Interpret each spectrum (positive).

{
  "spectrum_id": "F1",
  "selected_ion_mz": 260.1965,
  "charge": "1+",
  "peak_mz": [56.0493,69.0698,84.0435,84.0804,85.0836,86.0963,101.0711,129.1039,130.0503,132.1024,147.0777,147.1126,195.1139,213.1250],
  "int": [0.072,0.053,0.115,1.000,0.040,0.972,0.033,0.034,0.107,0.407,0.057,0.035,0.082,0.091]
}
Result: C12H26N3O3+; most likely C12H25N3O3 as [M+H]+. No structure assigned. Likely class: Carboxylic acids and derivatives. Estimated probability 0.94. tR 1.9 min.
Peak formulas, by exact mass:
56.0493 C3H6N+
69.0698 C5H9+
84.0804 C5H10N+
86.0963 C5H12N+
130.0503 C5H8NO3+
132.1024 C6H14NO2+
Ranked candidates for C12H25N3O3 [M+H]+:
0.17 isoleucyl-lysine, CCC(C)C(N)C(=O)NC(CCCCN)C(=O)O
0.10 leucyllysine, CC(C)CC(N)C(=O)NC(CCCCN)C(=O)O
0.04 H-Lys-Leu-OH, CC(C)CC(NC(=O)C(N)CCCCN)C(=O)O
0.04 Lysyl-Isoleucine, CCC(C)C(NC(=O)C(N)CCCCN)C(=O)O
0.65 other

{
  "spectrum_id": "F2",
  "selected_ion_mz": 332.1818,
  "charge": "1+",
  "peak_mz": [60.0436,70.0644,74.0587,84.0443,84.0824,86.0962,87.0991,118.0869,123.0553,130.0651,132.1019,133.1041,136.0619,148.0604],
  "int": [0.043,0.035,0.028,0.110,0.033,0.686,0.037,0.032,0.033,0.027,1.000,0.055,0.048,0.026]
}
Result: C14H26N3O6+; most likely C14H25N3O6 as [M+H]+. No structure assigned. Estimated probability 0.93. tR 2.4 min.
Peak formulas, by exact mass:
60.0436 C2H6NO+
84.0443 C4H6NO+
86.0962 C5H12N+
132.1019 C6H14NO2+
Ranked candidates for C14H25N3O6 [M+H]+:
0.06 Glu-Ala-Ile, CCC(C)C(NC(=O)C(C)NC(=O)C(N)CCC(=O)O)C(=O)O
0.05 Ala-Glu-Ile, CCC(C)C(NC(=O)C(CCC(=O)O)NC(=O)C(C)N)C(=O)O
0.89 other

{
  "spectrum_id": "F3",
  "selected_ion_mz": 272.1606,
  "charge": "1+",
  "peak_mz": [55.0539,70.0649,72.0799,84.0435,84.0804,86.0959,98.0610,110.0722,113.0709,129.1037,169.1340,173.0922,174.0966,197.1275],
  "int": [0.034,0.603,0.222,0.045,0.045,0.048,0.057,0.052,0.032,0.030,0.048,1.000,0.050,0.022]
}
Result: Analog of Valylproline (CC(C)C(N)C(=O)N1CCCC1C(=O)O); mass difference +57.0215, +C2H3NO. (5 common, 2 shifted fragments) Likely C12H21N3O4, observed as [M+H]+. The scaffold is a hypothesis. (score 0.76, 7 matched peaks). tR 3.2 min.
Peak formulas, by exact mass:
55.0539 C4H7+
70.0649 C4H8N+
84.0804 C5H10N+
86.0959 C5H12N+
173.0922 C7H13N2O3+

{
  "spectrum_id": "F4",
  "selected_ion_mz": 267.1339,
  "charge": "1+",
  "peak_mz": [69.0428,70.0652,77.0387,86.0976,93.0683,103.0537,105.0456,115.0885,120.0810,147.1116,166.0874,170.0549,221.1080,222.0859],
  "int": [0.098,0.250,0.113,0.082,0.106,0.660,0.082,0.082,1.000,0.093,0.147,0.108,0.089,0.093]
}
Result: C13H19N2O4+; most likely C13H18N2O4 as [M+H]+. No structure assigned. Estimated probability 0.97. tR 3.6 min.
Peak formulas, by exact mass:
70.0652 C4H8N+
77.0387 C6H5+
103.0537 C8H7+
105.0456 C6H5N2+
120.0810 C8H10N+
166.0874 C9H12NO2+

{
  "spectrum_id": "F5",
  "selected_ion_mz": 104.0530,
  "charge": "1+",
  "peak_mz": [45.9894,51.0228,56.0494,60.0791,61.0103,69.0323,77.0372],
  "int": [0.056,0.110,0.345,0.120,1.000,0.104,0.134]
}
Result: Composition C4H10NS+; not identified further. Possibly formed in the source. Estimated probability 0.96. tR 1.4 min.
Peak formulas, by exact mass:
51.0228 C4H3+
56.0494 C3H6N+
61.0103 C2H5S+

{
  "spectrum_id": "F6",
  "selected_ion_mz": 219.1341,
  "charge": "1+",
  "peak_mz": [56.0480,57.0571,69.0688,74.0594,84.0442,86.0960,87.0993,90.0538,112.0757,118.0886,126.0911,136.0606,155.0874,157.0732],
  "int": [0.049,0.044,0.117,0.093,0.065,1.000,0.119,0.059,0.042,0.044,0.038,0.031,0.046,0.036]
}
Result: C9H19N2O4+; most likely C9H18N2O4 as [M+H]+. No structure assigned. Estimated probability 0.93. tR 1.8 min.
Peak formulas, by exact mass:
74.0594 C3H8NO+
84.0442 C4H6NO+
86.0960 C5H12N+
112.0757 C6H10NO+
Ranked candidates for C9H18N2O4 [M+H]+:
0.19 isoleucylserine, CCC(C)C(N)C(=O)NC(CO)C(=O)O
0.81 other

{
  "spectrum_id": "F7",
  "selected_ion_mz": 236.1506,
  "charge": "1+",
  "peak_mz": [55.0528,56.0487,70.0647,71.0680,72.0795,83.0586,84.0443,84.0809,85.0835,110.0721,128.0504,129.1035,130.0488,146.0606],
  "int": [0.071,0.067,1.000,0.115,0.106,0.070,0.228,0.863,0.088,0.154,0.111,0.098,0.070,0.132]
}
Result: Composition C11H18N5O+; not identified further. This ion alone may not settle the call. Estimated probability 0.98. tR 2.8 min.
Peak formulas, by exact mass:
56.0487 C3H6N+
70.0647 C4H8N+
84.0443 C4H6NO+
84.0809 C5H10N+
110.0721 C5H8N3+
128.0504 C9H6N+
146.0606 C9H8NO+

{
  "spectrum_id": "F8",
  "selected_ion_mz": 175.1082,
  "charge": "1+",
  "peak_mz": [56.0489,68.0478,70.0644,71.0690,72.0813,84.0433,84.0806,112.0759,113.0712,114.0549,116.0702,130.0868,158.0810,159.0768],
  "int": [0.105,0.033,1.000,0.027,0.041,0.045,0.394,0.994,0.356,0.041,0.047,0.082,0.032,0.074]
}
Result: Composition C7H15N2O3+; not identified further. Estimated probability 0.99. tR 1.3 min.
Peak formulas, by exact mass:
56.0489 C3H6N+
70.0644 C4H8N+
72.0813 C4H10N+
84.0806 C5H10N+
112.0759 C6H10NO+
113.0712 C5H9N2O+
114.0549 C5H8NO2+
116.0702 C5H10NO2+
130.0868 C6H12NO2+
159.0768 C6H11N2O3+

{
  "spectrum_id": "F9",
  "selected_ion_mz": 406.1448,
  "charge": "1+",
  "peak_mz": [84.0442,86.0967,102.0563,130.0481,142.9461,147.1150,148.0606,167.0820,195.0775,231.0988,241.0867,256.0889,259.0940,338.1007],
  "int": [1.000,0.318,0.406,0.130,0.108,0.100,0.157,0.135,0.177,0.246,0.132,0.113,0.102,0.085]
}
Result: C15H24N3O10+; most likely C15H23N3O10 as [M+H]+. No structure assigned. Estimated probability 0.93. tR 1.6 min.
Peak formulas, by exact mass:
84.0442 C4H6NO+
86.0967 C5H12N+
148.0606 C5H10NO4+
167.0820 C8H11N2O2+
195.0775 C9H11N2O3+
231.0988 C9H15N2O5+
259.0940 C10H15N2O6+
Ranked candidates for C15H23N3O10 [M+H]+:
0.49 H-Glu-Glu-Glu-OH, NC(CCC(=O)O)C(=O)NC(CCC(=O)O)C(=O)NC(CCC(=O)O)C(=O)O
0.03 NC(CCC(=O)O)C(=O)OC(=O)CCC(N)C(=O)OC(=O)C(N)CCC(=O)O
0.48 other

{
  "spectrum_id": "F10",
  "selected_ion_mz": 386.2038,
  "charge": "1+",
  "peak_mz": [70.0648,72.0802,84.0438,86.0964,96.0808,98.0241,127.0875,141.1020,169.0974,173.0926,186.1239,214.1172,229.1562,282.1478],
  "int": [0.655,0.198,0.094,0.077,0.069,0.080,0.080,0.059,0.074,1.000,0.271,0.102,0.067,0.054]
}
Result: C16H28N5O6+; most likely C16H27N5O6 as [M+H]+. No structure assigned. Estimated probability 0.96. tR 5.1 min.
Peak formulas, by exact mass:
70.0648 C4H8N+
72.0802 C4H10N+
84.0438 C4H6NO+
86.0964 C5H12N+
96.0808 C6H10N+
98.0241 C4H4NO2+
127.0875 C6H11N2O+
141.1020 C7H13N2O+
169.0974 C8H13N2O2+
173.0926 C7H13N2O3+
186.1239 C8H16N3O2+
Ranked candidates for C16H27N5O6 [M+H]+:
0.22 CC(C)C(NC(=O)C(N)CC(N)=O)C(=O)N1CCCC1C(=O)NCC(=O)O (in silico)
0.78 other

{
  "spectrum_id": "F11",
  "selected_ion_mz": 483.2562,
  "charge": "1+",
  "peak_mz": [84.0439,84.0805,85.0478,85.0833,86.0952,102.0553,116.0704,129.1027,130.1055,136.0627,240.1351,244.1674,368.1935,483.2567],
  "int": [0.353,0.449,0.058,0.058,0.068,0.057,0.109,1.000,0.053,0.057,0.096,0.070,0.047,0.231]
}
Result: C21H35N6O7+; most likely C21H34N6O7 as [M+H]+. No structure assigned. Estimated probability 0.93. tR 5.4 min.
Peak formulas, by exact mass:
84.0439 C4H6NO+
84.0805 C5H10N+
102.0553 C4H8NO2+
116.0704 C5H10NO2+
129.1027 C6H13N2O+
136.0627 C5H6N5+
240.1351 C11H18N3O3+
368.1935 C16H26N5O5+
483.2567 C21H35N6O7+ (precursor)
Ranked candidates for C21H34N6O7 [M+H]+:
0.20 NCCCCC(NC(=O)C(CCC(N)=O)NC(=O)C1CCC(=O)N1)C(=O)N1CCCC1C(=O)O (in silico)
0.80 other

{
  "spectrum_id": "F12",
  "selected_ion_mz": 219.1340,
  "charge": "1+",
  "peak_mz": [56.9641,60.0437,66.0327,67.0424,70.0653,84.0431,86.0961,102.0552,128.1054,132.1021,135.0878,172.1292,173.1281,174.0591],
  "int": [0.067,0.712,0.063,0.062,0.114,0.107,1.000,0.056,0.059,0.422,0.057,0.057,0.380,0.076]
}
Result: C9H19N2O4+; most likely C9H18N2O4 as [M+H]+. No structure assigned. Estimated probability 0.94. tR 3.4 min.
Peak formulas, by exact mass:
60.0437 C2H6NO+
70.0653 C4H8N+
86.0961 C5H12N+
102.0552 C4H8NO2+
132.1021 C6H14NO2+
173.1281 C8H17N2O2+

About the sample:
Organism or sample type: Pseudomonas aeruginosa
Acquired on: timsTOF Pro
Method: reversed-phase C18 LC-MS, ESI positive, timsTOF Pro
Extract: methanol
Strain: isolate Psae1837
Medium: LB medium
Time: grown to OD600 about 2
Material: bacterial cell pellet
Project: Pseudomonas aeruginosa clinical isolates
Keywords: Pseudomonas aeruginosa
Accession: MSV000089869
